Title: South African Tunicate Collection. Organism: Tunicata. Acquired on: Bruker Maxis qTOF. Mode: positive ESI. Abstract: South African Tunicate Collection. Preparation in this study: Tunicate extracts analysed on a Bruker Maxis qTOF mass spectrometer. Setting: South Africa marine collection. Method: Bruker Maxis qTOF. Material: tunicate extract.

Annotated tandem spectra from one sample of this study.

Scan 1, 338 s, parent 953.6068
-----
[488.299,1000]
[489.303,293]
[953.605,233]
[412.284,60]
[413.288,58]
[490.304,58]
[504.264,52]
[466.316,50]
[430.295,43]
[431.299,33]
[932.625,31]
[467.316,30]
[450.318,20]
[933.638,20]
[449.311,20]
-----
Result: Ion formula C52H86N2NaO12+; adduct and structure open. Likely class: Steroids and steroid derivatives. Estimated probability 1.00.

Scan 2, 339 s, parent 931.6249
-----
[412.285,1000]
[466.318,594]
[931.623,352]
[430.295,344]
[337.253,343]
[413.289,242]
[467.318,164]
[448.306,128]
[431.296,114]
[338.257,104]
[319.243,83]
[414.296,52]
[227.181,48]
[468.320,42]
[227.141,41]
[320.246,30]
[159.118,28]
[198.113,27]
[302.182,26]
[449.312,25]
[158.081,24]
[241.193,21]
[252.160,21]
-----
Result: Ion formula C52H87N2O12+; adduct and structure open. Likely class: Steroids and steroid derivatives. Estimated probability 1.00.
Fragment ions: m/z 931.623 precursor; m/z 467.318 C30H43O4+; m/z 466.318 C26H44NO6+; m/z 448.306 C26H42NO5+; m/z 430.295 C26H40NO4+; m/z 412.285 C26H38NO3+; m/z 337.253 C24H33O+; m/z 319.243 C24H31+; m/z 227.181 C17H23+

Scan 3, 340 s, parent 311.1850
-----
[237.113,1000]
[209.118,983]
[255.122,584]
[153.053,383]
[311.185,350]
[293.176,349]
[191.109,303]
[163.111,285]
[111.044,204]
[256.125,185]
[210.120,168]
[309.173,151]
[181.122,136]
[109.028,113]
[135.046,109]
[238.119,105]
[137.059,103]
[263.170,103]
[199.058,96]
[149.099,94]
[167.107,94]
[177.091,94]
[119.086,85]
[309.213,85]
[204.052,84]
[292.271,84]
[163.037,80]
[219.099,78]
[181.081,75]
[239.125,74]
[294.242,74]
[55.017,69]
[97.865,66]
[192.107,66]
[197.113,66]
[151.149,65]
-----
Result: Tentative composition C17H27O5+. Estimated probability 0.80.
Fragment ions: m/z 311.185 precursor; m/z 293.176 C17H25O4+; m/z 255.122 C13H19O5+; m/z 237.113 C13H17O4+; m/z 209.118 C12H17O3+; m/z 181.122 C11H17O2+; m/z 177.091 C11H13O2+; m/z 167.107 C10H15O2+; m/z 163.111 C11H15O+; m/z 151.149 C11H19+; m/z 137.059 C8H9O2+; m/z 119.086 C9H11+; m/z 111.044 C6H7O2+; m/z 109.028 C6H5O2+; m/z 55.017 C3H3O+

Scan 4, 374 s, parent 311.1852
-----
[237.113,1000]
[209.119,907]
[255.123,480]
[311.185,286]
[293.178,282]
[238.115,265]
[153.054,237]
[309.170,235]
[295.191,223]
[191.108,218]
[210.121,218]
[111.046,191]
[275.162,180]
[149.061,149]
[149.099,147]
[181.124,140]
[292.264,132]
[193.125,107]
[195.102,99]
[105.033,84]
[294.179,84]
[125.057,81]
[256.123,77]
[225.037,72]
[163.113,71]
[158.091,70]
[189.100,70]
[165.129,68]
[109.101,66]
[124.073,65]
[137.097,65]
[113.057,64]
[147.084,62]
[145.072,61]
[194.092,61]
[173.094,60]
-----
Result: Tentative composition C17H27O5+. Estimated probability 0.78.
Fragment ions: m/z 311.185 precursor; m/z 255.123 C13H19O5+; m/z 237.113 C13H17O4+; m/z 209.119 C12H17O3+; m/z 195.102 C11H15O3+; m/z 191.108 C12H15O2+; m/z 181.124 C11H17O2+; m/z 165.129 C11H17O+; m/z 163.113 C11H15O+; m/z 153.054 C8H9O3+; m/z 149.061 C9H9O2+; m/z 137.097 C9H13O+; m/z 111.046 C6H7O2+; m/z 109.101 C8H13+; m/z 105.033 C7H5O+

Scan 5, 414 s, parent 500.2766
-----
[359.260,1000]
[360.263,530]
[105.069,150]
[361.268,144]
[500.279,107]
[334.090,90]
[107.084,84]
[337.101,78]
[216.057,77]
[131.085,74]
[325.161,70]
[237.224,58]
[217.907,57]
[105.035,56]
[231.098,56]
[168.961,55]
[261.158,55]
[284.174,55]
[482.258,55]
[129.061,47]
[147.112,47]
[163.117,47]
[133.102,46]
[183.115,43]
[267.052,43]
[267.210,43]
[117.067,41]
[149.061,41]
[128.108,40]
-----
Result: [M+H]+ of LPE 20:5, C25H42NO7P (rule-based lipid annotation).
Fragment ions: m/z 500.279 precursor; m/z 359.260 C23H35O3+; m/z 237.224 C16H29O+; m/z 183.115 C7H20O3P+; m/z 149.061 C9H9O2+; m/z 133.102 C10H13+; m/z 131.085 C10H11+; m/z 105.069 C8H9+; m/z 105.035 C7H5O+

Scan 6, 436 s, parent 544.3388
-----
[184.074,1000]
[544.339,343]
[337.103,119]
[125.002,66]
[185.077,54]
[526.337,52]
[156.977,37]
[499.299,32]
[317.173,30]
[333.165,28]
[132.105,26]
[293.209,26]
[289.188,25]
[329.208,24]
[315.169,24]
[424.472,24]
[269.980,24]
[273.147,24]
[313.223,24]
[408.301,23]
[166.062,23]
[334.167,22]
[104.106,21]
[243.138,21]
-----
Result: [M+H]+ of LPC 20:4, C28H50NO7P (rule-based lipid annotation). Double-bond position and branching are not determined.
Fragment ions: m/z 544.339 precursor; m/z 184.074 C5H15NO4P+

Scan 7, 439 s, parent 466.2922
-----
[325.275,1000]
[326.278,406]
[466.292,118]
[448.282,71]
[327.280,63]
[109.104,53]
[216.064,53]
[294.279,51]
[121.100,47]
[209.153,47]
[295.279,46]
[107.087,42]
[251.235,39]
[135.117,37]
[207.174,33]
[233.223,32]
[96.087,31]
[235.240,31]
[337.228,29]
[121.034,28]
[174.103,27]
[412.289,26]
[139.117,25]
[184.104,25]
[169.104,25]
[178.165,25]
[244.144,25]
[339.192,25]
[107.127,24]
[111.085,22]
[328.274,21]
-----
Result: [M+H]+ of LPE 17:1, C22H44NO7P (rule-based lipid annotation). Double-bond position and branching are not determined.
Fragment ions: m/z 466.292 precursor; m/z 448.282 C22H43NO6P+; m/z 325.275 C20H37O3+; m/z 294.279 C19H36NO+; m/z 216.064 C5H15NO6P+; m/z 209.153 C13H21O2+

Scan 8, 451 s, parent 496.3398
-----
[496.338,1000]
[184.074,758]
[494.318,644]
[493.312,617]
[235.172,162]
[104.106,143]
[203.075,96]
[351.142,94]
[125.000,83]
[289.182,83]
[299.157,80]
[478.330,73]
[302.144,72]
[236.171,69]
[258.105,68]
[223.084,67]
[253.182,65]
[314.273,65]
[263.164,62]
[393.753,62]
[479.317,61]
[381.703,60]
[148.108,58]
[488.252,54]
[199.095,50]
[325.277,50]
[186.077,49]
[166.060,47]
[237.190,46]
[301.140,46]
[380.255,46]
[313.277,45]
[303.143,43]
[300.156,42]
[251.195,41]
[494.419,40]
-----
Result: LPC 16:0, C24H50NO7P, [M+H]+; lysophosphatidylcholine by its class-specific fragments.
Fragment ions: m/z 496.338 precursor; m/z 479.317 C24H48O7P+; m/z 478.330 C24H49NO6P+; m/z 380.255 C18H39NO5P+; m/z 301.140 C11H26O7P+; m/z 300.156 C11H27NO6P+; m/z 263.164 C16H23O3+; m/z 253.182 C15H25O3+; m/z 235.172 C15H23O2+; m/z 199.095 C10H15O4+; m/z 184.074 C5H15NO4P+; m/z 125.000 C2H6O4P+; m/z 104.106 C5H14NO+

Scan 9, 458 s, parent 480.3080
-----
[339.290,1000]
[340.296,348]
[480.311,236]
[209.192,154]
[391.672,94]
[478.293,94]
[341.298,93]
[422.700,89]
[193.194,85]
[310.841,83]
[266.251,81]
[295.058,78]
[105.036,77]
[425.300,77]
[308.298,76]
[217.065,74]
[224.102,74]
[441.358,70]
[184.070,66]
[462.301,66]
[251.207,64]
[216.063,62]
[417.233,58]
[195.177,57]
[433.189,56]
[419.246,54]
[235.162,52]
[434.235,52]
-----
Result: Ion formula C23H47NO7P+; adduct and structure open. Likely class: Glycerophospholipids. Estimated probability 0.99.
Fragment ions: m/z 480.311 precursor; m/z 462.301 C23H45NO6P+; m/z 425.300 C21H46O6P+; m/z 339.290 C21H39O3+; m/z 308.298 C20H38NO+; m/z 216.063 C5H15NO6P+; m/z 193.194 C14H25+

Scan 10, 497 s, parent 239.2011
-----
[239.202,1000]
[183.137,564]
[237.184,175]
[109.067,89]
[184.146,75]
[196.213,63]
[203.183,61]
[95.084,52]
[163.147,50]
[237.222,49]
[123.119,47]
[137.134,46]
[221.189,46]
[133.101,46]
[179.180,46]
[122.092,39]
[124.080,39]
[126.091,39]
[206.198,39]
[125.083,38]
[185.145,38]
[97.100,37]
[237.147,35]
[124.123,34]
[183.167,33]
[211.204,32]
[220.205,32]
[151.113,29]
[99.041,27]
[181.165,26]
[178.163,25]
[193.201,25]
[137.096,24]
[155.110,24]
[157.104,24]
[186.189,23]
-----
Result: Ion formula C15H27O2+; adduct and structure open. Estimated probability 0.98.
Fragment ions: m/z 239.202 precursor; m/z 221.189 C15H25O+; m/z 183.137 C11H19O2+; m/z 179.180 C13H23+; m/z 151.113 C10H15O+; m/z 137.096 C9H13O+

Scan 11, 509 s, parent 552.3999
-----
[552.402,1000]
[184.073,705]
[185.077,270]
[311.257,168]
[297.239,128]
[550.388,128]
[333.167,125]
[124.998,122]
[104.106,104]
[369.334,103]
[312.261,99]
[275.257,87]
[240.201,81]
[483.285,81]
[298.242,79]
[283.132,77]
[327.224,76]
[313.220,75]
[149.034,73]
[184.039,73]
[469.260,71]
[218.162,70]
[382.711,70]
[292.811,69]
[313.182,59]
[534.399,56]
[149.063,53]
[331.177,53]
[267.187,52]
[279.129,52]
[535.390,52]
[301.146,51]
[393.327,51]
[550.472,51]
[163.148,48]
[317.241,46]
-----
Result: Level 3: LPC 20:0 | C28H58NO7P | [M+H]+. Branching and the place of the chain on the backbone are not determined.
Fragment ions: m/z 552.402 precursor; m/z 369.334 C23H45O3+; m/z 311.257 C19H35O3+; m/z 275.257 C16H35O3+; m/z 184.073 C5H15NO4P+; m/z 163.148 C12H19+

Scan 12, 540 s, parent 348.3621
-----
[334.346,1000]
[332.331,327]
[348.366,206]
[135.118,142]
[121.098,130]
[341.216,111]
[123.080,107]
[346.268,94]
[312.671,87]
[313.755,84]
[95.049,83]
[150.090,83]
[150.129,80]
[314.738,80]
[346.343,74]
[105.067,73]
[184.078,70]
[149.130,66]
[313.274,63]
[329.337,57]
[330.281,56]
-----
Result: Ion formula C24H46N+; adduct and structure open. Another ion of the same compound would help confirm this. Estimated probability 0.92.
Fragment ions: m/z 348.366 precursor; m/z 334.346 C23H44N+; m/z 332.331 C23H42N+; m/z 150.129 C10H16N+; m/z 135.118 C10H15+

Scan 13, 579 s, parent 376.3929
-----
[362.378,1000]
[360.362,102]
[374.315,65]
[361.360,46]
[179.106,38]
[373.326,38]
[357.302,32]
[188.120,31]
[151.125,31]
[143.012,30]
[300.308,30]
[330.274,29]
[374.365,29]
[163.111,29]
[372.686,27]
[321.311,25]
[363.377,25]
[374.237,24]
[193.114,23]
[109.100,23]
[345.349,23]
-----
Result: Ion formula C26H50N+; adduct and structure open. Another ion of the same compound would help confirm this. Estimated probability 0.93.
Fragment ions: m/z 362.378 C25H48N+; m/z 360.362 C25H46N+

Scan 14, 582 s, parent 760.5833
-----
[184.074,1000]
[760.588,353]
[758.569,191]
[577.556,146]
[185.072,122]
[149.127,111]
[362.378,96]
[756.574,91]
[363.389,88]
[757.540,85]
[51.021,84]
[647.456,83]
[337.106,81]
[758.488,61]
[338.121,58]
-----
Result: phosphatidylcholine; PC 34:1; C42H82NO8P; [M+H]+.
Fragment ions: m/z 760.588 precursor; m/z 577.556 C38H73O3+; m/z 362.378 C25H48N+; m/z 184.074 C5H15NO4P+

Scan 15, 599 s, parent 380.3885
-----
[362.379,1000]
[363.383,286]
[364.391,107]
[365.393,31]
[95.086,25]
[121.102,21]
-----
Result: C25H50NO+; most likely C25H49NO as [M+H]+. No structure assigned. Estimated probability 0.92.
Fragment ions: m/z 362.379 C25H48N+

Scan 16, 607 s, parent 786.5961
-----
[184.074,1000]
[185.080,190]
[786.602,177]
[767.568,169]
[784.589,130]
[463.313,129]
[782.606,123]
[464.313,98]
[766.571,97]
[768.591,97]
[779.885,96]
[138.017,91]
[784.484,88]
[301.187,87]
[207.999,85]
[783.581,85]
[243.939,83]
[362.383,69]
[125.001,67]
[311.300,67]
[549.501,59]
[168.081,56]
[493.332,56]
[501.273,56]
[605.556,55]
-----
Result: Fragments are those of a phosphatidylcholine. Mass fits PC 36:2, C44H84NO8P, as [M+H]+. Only the total of carbons and double bonds is known.
Fragment ions: m/z 786.602 precursor; m/z 768.591 C44H83NO7P+; m/z 549.501 C32H70O4P+; m/z 493.332 C25H50O7P+; m/z 464.313 C23H47NO6P+; m/z 207.999 C5H7NO6P+; m/z 184.074 C5H15NO4P+; m/z 168.081 C12H10N+

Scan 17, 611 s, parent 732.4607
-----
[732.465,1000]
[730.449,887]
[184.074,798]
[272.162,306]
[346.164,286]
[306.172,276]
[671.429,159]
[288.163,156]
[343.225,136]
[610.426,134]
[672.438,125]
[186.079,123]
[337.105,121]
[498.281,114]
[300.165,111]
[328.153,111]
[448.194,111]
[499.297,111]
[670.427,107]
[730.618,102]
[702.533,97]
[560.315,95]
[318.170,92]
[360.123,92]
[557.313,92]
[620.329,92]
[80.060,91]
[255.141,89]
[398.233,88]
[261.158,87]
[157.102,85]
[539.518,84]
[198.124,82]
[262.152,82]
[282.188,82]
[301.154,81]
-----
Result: Formula only (level 4): ion C41H67NO8P+; adduct uncertain.
Fragment ions: m/z 732.465 precursor; m/z 672.438 C39H63NO6P+; m/z 670.427 C39H61NO6P+; m/z 610.426 C34H61NO6P+; m/z 560.315 C31H47NO6P+; m/z 539.518 C38H67O+; m/z 499.297 C30H44O4P+; m/z 498.281 C29H41NO4P+; m/z 337.105 C13H22O8P+; m/z 306.172 C17H24NO4+; m/z 272.162 C10H27NO5P+; m/z 184.074 C5H15NO4P+; m/z 157.102 C12H13+

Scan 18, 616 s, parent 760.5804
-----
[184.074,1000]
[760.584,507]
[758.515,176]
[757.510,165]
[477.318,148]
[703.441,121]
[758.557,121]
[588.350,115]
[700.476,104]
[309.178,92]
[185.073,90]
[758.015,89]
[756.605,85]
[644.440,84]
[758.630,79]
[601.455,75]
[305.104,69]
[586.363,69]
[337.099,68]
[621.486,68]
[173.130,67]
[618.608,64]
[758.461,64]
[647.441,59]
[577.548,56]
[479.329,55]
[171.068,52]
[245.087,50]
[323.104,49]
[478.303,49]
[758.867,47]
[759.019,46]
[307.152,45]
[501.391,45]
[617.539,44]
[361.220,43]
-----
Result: [M+H]+ of PC 34:1, C42H82NO8P (rule-based lipid annotation).
Fragment ions: m/z 760.584 precursor; m/z 621.486 C34H70O7P+; m/z 323.104 C16H20O5P+; m/z 307.152 C17H23O5+; m/z 184.074 C5H15NO4P+
